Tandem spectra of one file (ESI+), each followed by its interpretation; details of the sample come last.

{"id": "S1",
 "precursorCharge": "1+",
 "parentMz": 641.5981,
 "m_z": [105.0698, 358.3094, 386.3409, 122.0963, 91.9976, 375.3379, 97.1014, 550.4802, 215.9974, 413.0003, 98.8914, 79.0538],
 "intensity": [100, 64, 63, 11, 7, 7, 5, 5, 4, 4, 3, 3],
 "ann": ["C8H9+", "C24H40NO+", "C26H44NO+", "C8H12N+", "", "C24H43N2O+", "C7H13+", "", "", "", "", ""]}
Interpretation: C42H77N2O2+; most likely C42H76N2O2 as [M+H]+. No structure assigned. RT 1183 s.
Candidates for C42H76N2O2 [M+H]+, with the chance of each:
  CCCCCCCCCCCCCCCCCC(=O)NCc1cccc(CNC(=O)CCCCCCCCCCCCCCC)c1 (in silico), p=0.21
  none of these, p=0.79

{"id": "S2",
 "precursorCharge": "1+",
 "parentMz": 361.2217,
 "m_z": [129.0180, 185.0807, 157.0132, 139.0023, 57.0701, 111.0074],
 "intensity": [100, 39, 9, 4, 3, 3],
 "ann": ["C5H5O4+", "C9H13O4+", "C6H5O5+", "", "C4H9+ from *CCCC", "C5H3O3+"]}
Interpretation: Level 2: Tributyl citrate | C18H32O7 | [M+H]+ | CCCCOC(=O)CC(O)(CC(=O)OCCCC)C(=O)OCCCC. Class: Organic acids and derivatives / Carboxylic acids and derivatives. RT 1184 s.

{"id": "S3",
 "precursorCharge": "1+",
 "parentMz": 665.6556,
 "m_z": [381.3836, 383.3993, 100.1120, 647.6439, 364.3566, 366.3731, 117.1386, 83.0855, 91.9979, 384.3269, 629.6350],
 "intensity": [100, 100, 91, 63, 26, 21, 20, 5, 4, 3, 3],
 "ann": ["C24H49N2O+", "C24H51N2O+", "C6H14N+", "C42H83N2O2+ loss of H2O", "C24H46NO+", "C24H48NO+", "C6H17N2+", "C6H11+", "", "", ""]}
Interpretation: C42H85N2O3+; most likely C42H84N2O3 as [M+H]+. No structure assigned. Class: Fatty Acyls. RT 1184 s.
Candidates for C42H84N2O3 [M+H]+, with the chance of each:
  CCCCCCCCCCCCCCCCCC(=O)NCCCCCCNC(=O)CCCCCCCCCCC(O)CCCCCC (in silico), p=0.18
  CCCCCCCCCCCCCCCCCC(=O)NCCCCCCNC(=O)CC(O)CCCCCCCCCCCCCCC (in silico), p=0.03
  none of these, p=0.79

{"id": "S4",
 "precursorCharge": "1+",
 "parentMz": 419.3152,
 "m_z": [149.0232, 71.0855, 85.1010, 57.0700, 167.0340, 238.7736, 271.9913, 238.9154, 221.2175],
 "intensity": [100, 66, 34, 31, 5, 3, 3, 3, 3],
 "ann": ["C8H5O3+", "C5H11+", "C6H13+", "C4H9+", "C8H7O4+", "", "", "", ""]}
Interpretation: Level 4: C26H43O4+. RT 1186 s.

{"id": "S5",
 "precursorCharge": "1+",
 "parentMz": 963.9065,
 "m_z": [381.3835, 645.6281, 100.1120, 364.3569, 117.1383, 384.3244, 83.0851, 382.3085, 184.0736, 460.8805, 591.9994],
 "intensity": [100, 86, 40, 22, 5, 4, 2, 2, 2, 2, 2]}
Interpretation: No confident match or formula. RT 1187 s.

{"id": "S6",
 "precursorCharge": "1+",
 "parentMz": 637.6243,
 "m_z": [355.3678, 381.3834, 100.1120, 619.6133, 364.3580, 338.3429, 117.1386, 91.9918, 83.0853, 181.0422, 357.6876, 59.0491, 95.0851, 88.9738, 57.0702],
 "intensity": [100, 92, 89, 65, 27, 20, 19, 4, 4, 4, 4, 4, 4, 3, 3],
 "ann": ["C22H47N2O+", "C24H49N2O+", "C6H14N+", "C40H79N2O2+ loss of H2O", "C24H46NO+", "", "C6H17N2+", "", "", "", "", "", "", "", ""]}
Interpretation: C40H81N2O3+; most likely C40H80N2O3 as [M+H]+. No structure assigned. RT 1188 s.

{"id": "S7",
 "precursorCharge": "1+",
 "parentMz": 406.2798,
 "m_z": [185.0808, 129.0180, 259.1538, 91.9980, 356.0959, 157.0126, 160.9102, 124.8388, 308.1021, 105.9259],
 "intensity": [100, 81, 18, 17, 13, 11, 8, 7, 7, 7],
 "ann": ["C9H13O4+", "C5H5O4+", "C13H23O5+", "", "", "C6H5O5+", "", "", "", ""]}
Interpretation: C20H40NO7+; most likely C20H36O7 as [M+NH4]+. No structure assigned. Class: Carboxylic acids and derivatives. RT 1189 s.
Candidates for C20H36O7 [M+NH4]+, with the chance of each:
  CCCCCCOC(=O)C(O)(CC(=O)OCCCC)CC(=O)OCCCC, p=0.28
  CCCCCCOC(=O)CC(O)(CC(=O)OCCCC)C(=O)OCCCC (in silico), p=0.15
  tributyl 2-ethoxypropane-1,2,3-tricarboxylate, CCCCOC(=O)CC(CC(=O)OCCCC)(OCC)C(=O)OCCCC, p=0.04
  none of these, p=0.53

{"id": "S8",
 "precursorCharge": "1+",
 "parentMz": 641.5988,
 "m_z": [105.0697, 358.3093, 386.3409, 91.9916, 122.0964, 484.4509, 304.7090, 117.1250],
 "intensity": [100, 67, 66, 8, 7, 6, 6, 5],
 "ann": ["C8H9+", "C24H40NO+", "C26H44NO+", "", "C8H12N+", "C33H58NO+", "", ""]}
Interpretation: C42H77N2O2+; most likely C42H76N2O2 as [M+H]+. No structure assigned. RT 1191 s.
Candidates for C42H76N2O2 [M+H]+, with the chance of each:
  CCCCCCCCCCCCCCCCCC(=O)NCc1cccc(CNC(=O)CCCCCCCCCCCCCCC)c1 (in silico), p=0.21
  none of these, p=0.79

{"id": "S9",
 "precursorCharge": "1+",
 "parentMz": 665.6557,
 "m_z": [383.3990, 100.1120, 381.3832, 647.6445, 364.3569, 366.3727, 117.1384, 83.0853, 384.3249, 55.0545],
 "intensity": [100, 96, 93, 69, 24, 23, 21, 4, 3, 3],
 "ann": ["C24H51N2O+", "C6H14N+", "C24H49N2O+", "C42H83N2O2+ loss of H2O", "C24H46NO+", "C24H48NO+", "C6H17N2+", "", "", ""]}
Interpretation: C42H85N2O3+; most likely C42H84N2O3 as [M+H]+. No structure assigned. RT 1191 s.
Candidates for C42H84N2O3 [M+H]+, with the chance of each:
  CCCCCCCCCCCCCCCCCC(=O)NCCCCCCNC(=O)CCCCCCCCCCC(O)CCCCCC (in silico), p=0.18
  CCCCCCCCCCCCCCCCCC(=O)NCCCCCCNC(=O)CC(O)CCCCCCCCCCCCCCC (in silico), p=0.03
  none of these, p=0.79

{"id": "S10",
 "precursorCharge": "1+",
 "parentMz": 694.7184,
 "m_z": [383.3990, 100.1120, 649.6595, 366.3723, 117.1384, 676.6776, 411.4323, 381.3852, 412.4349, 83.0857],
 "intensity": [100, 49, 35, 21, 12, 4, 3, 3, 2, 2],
 "ann": ["C24H51N2O+", "C6H14N+", "C42H85N2O2+ loss of C2H7N", "C24H48NO+", "C6H17N2+", "", "", "", "", ""]}
Interpretation: C44H92N3O2+ fits the precursor and fragments; [M+H]+ of C44H91N3O2. Structure not assigned. RT 1192 s.

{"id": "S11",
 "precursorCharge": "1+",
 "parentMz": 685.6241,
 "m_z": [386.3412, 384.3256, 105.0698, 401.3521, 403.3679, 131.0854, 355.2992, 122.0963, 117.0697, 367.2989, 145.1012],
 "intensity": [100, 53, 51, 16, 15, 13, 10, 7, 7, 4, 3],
 "ann": ["C26H44NO+", "C26H42NO+", "C8H9+", "C26H45N2O+", "C26H47N2O+", "C10H11+", "C25H39O+", "C8H12N+", "C9H9+", "", ""]}
Interpretation: Best ion formula, uncertain: C44H81N2O3+. RT 1193 s.
Candidates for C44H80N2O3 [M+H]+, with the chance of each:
  CCCCCCCCCCCCCCCCCC(=O)NCc1cccc(CNC(=O)CCCCCCCCCCC(O)CCCCCC)c1, p=0.15
  CCCCCCCCCCCCCCCCCC(=O)NCc1ccc(CNC(=O)CCCCCCCCCCC(O)CCCCCC)cc1 (in silico), p=0.04
  none of these, p=0.81

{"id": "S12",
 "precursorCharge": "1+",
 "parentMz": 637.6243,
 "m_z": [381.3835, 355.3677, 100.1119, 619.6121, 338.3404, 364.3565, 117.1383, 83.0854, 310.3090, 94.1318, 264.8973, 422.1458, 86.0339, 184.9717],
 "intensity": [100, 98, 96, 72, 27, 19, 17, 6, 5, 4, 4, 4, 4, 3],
 "ann": ["C24H49N2O+", "C22H47N2O+", "C6H14N+", "C40H79N2O2+ loss of H2O", "C22H44NO+", "C24H46NO+", "C6H17N2+", "C6H11+", "C20H40NO+", "", "", "", "", ""]}
Interpretation: C40H81N2O3+; most likely C40H80N2O3 as [M+H]+. No structure assigned. Class: Fatty Acyls. RT 1195 s.

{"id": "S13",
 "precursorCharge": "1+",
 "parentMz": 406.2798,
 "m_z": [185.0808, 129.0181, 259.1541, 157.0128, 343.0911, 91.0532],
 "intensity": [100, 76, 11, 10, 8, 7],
 "ann": ["C9H13O4+", "C5H5O4+", "C13H23O5+", "C6H5O5+", "", "C7H7+"]}
Interpretation: C20H40NO7+; most likely C20H36O7 as [M+NH4]+. No structure assigned. Class: Carboxylic acids and derivatives. RT 1196 s.
Candidates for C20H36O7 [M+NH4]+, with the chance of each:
  CCCCCCOC(=O)C(O)(CC(=O)OCCCC)CC(=O)OCCCC, p=0.28
  CCCCCCOC(=O)CC(O)(CC(=O)OCCCC)C(=O)OCCCC (in silico), p=0.15
  tributyl 2-ethoxypropane-1,2,3-tricarboxylate, CCCCOC(=O)CC(CC(=O)OCCCC)(OCC)C(=O)OCCCC, p=0.04
  none of these, p=0.53

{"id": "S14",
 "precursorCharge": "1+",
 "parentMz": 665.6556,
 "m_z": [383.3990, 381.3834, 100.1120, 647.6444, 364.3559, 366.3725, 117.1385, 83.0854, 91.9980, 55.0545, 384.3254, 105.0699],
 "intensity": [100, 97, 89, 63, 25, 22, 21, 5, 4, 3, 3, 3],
 "ann": ["C24H51N2O+", "C24H49N2O+", "C6H14N+", "C42H83N2O2+ loss of H2O", "C24H46NO+", "C24H48NO+", "C6H17N2+", "C6H11+", "", "", "", ""]}
Interpretation: C42H85N2O3+; most likely C42H84N2O3 as [M+H]+. No structure assigned. Class: Fatty Acyls. RT 1198 s.
Candidates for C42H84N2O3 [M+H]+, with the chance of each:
  CCCCCCCCCCCCCCCCCC(=O)NCCCCCCNC(=O)CCCCCCCCCCC(O)CCCCCC (in silico), p=0.18
  CCCCCCCCCCCCCCCCCC(=O)NCCCCCCNC(=O)CC(O)CCCCCCCCCCCCCCC (in silico), p=0.03
  none of these, p=0.79

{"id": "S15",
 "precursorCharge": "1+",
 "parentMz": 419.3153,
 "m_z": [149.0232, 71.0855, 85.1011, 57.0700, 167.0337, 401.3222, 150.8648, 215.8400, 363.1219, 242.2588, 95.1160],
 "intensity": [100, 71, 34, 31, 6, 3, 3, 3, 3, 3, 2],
 "ann": ["C8H5O3+", "C5H11+", "C6H13+", "C4H9+", "C8H7O4+", "", "", "", "", "", ""]}
Interpretation: Precursor ion composition C26H43O4+; no structure assigned. RT 1199 s.

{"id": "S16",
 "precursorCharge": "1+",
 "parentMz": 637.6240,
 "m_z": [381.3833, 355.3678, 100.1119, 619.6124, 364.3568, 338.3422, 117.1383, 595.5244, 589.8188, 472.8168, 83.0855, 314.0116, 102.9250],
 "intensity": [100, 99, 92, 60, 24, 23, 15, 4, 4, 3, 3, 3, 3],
 "ann": ["C24H49N2O+", "C22H47N2O+", "C6H14N+", "C40H79N2O2+ loss of H2O", "C24H46NO+", "C22H44NO+", "C6H17N2+", "", "", "", "", "", ""]}
Interpretation: C40H81N2O3+; most likely C40H80N2O3 as [M+H]+. No structure assigned. Class: Fatty Acyls. RT 1201 s.

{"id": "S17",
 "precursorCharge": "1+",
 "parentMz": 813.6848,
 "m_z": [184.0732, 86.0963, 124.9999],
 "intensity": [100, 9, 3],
 "ann": ["C5H15NO4P+", "C5H12N+", ""]}
Interpretation: SM 42:2;O2, C47H93N2O6P, [M+H]+; sphingomyelin by its class-specific fragments. RT 1202 s.

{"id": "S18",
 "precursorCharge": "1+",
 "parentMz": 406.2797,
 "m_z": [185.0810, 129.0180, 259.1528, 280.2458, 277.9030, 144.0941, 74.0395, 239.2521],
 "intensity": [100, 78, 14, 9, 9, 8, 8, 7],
 "ann": ["C9H13O4+", "C5H5O4+", "C13H23O5+", "", "", "", "", ""]}
Interpretation: C20H40NO7+; most likely C20H36O7 as [M+NH4]+. No structure assigned. Class: Carboxylic acids and derivatives. RT 1203 s.
Candidates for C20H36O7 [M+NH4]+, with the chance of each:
  CCCCCCOC(=O)C(O)(CC(=O)OCCCC)CC(=O)OCCCC, p=0.28
  CCCCCCOC(=O)CC(O)(CC(=O)OCCCC)C(=O)OCCCC (in silico), p=0.15
  tributyl 2-ethoxypropane-1,2,3-tricarboxylate, CCCCOC(=O)CC(CC(=O)OCCCC)(OCC)C(=O)OCCCC, p=0.04
  none of these, p=0.53

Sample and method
Species: Homo sapiens
Mass spectrometer: Thermo Q Exactive Orbitrap
Preparation in this study: Cells washed with saline, scraped into cold methanol with internal standards; polar lipids analysed on a C18 column (A549 also on C30), positive mode, Q Exactive Orbitrap, full scan 220-2500 m/z at 140,000 resolution.
Strain: A549
Material: lung cancer cells
Method: reversed phase C30, positive mode
Genotype: wild type
Treatment: 13C3 serine tracer
Time: 24 hours
Dataset: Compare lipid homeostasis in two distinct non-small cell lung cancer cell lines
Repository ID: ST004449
